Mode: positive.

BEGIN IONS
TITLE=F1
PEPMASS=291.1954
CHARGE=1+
104.0609 21 C8H8+•
105.0692 100 C8H9+
107.0487 81 C7H7O+
107.0868 25
109.0641 42 C7H9O+
117.0666 34
119.0842 20 C9H11+
129.0679 13
130.0786 24
133.0646 27 C9H9O+
133.1005 19
143.0847 14 C11H11+
147.1158 19 C11H15+
151.0756 24 C9H11O2+
173.1332 19
182.1069 22
206.1078 18
207.0818 21
END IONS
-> Ion formula C18H27O3+; adduct and structure open. (p = 0.96). Observed at 8.5 min.

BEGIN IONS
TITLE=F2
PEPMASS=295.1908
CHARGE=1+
105.0697 15 C8H9+
107.0851 6 C8H11+
109.0646 43 C7H9O+
111.0433 7 C6H7O2+
119.0849 8 C9H11+
121.1006 3
125.0589 9 C7H9O2+
131.0855 2
133.1009 4
135.0797 2
137.0591 100 C8H9O2+
138.0672 2
147.1162 2
151.0750 3
END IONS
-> Ion formula C17H27O4+; adduct and structure open. This ion alone may not settle the call. (p = 0.95). Observed at 8.5 min.

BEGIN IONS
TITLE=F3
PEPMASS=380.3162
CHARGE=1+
105.0694 100 C8H9+
107.0851 67 C8H11+
109.1008 14 C8H13+
113.0581 6
115.0529 5 C9H7+
117.0698 8 C9H9+
119.0849 56 C9H11+
121.1001 40
129.0708 10
131.0857 15 C10H11+
133.1006 43
135.0798 6 C9H11O+
135.1165 12 C10H15+
137.0952 6 C9H13O+
143.0838 6
145.1013 7 C11H13+
147.1160 31 C11H15+
159.1131 6
END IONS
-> Ion formula C23H42NO3+; adduct and structure open. (p = 1.00). Observed at 8.6 min.

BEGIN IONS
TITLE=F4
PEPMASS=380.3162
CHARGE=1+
105.0697 100 C8H9+
106.0718 7
107.0851 66 C8H11+
109.1010 16 C8H13+
113.0581 13
119.0848 60 C9H11+
121.1010 32
125.0580 6
128.0599 6
131.0847 18 C10H11+
133.1008 19
135.0786 8
135.1154 8 C10H15+
145.1020 13
147.1159 12 C11H15+
155.1051 13
158.1162 10 C8H16NO2+
211.1697 6 C13H23O2+
END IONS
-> Ion formula C23H42NO3+; adduct and structure open. (p = 1.00). Observed at 8.7 min.

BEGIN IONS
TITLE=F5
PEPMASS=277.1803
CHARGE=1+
105.0696 30 C8H9+
107.0853 24 C8H11+
109.0646 72 C7H9O+
109.1007 6 C8H13+
111.0435 11 C6H7O2+
119.0845 29 C9H11+
121.0636 5 C8H9O+
121.1007 5
125.0586 16 C7H9O2+
128.0614 7
131.0844 5 C10H11+
133.1005 9
135.0797 11 C9H11O+
137.0590 100 C8H9O2+
138.0668 8
142.0773 8
147.1157 9 C11H15+
151.0757 6 C9H11O2+
END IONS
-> Ion formula C17H25O3+; adduct and structure open. (p = 1.00). Observed at 8.6 min.

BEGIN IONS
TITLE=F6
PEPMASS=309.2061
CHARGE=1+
105.0697 100 C8H9+
107.0491 20 C7H7O+
107.0853 19 C8H11+
109.0642 40 C7H9O+
109.1011 15 C8H13+
111.0422 54
113.0589 37 C6H9O2+
115.0531 19 C9H7+
117.0702 36 C9H9+
119.0845 22 C9H11+
121.1008 22
123.0788 11
129.0680 31
131.0834 23
133.1010 13
135.0799 21 C9H11O+
142.0777 9
155.0832 10
END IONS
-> Ion formula C18H29O4+; adduct and structure open. (p = 0.96). Observed at 8.7 min.

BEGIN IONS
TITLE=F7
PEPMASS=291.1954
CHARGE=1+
103.0543 17 C8H7+
105.0695 91 C8H9+
107.0489 100 C7H7O+
107.0847 32 C8H11+
109.0644 43 C7H9O+
115.0543 27 C9H7+
116.0620 23 C9H8+•
117.0690 19 C9H9+
119.0484 18 C8H7O+
119.0842 34 C9H11+
120.0560 22 C8H8O+•
121.0649 17 C8H9O+
129.0689 17 C10H9+
131.0853 20 C10H11+
133.0648 21 C9H9O+
135.0789 20
149.0942 17
197.1294 18
END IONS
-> Ion formula C18H27O3+; adduct and structure open. (p = 1.00). Observed at 8.7 min.
Ranked candidates for C18H26O3 [M+H]+: CCC=CC=C1C(=O)C=CC1CCCCCCCC(=O)O (0.13) | not listed (0.87)

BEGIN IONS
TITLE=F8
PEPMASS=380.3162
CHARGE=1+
105.0694 100 C8H9+
107.0849 85 C8H11+
109.0652 10 C7H9O+
109.1008 21 C8H13+
113.0585 18 C6H9O2+
117.0693 11 C9H9+
119.0847 59 C9H11+
121.0660 10
121.1009 51
123.0781 8
131.0853 24 C10H11+
133.0239 8
133.1004 20
145.0991 18
147.1159 19 C11H15+
157.1006 14 C12H13+
159.1163 8 C12H15+
208.1258 8
END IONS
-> Ion formula C23H42NO3+; adduct and structure open. (p = 1.00). Observed at 8.7 min.

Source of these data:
Species: Oldenlandia diffusa
Instrument: 6545 Q-TOF LC/MS
Preparation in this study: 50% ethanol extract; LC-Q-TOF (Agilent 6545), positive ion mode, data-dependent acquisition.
Extract: 50% ethanol
Material: herbal medicine (traditional Chinese medicine) extract
Title: TCM BHSSC 50% EtOH extract Positive ion data
Tags: TCM, 50% EtOH extract
Repository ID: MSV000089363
